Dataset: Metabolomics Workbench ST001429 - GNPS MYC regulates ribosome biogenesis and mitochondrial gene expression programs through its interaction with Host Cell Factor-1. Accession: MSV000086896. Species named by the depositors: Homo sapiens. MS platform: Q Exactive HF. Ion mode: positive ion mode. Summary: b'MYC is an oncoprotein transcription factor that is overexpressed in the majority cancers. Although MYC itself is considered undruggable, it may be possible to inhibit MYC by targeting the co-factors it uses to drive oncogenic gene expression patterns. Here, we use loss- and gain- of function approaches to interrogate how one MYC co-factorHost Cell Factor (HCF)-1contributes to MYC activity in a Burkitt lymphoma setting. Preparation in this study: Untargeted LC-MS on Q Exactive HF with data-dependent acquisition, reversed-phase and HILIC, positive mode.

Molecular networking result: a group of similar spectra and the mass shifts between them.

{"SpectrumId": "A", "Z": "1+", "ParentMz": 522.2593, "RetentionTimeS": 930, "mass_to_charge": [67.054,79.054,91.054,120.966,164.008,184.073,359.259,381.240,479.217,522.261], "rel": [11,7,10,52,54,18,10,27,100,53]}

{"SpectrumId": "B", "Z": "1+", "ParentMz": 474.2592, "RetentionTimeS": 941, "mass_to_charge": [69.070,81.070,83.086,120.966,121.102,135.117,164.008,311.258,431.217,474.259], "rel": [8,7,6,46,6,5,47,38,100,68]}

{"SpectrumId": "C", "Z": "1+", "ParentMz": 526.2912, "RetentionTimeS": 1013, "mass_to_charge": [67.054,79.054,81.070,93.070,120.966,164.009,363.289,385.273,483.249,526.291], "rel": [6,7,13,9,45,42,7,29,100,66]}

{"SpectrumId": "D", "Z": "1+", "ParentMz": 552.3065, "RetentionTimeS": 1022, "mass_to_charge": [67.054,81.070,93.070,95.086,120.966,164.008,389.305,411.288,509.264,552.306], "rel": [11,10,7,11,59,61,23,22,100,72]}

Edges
D - C: 26.015 (+C2H2)
D - A: 30.047 (+C2H6)
D - B: 78.047 (+C6H6)

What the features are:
C: Lipid LPE 20:3 (C25H46NO7P, [M+Na]+); chains and positions are not fixed.
D: Likely formula C27H48NO7P ([M+Na]+, ion C27H48NNaO7P+). Class: Glycerophospholipids.
A: The ion is C25H42NNaO7P+. Class: Glycerophospholipids.
B: Likely formula C21H42NO7P ([M+Na]+, ion C21H42NNaO7P+). Class: Glycerophospholipids.
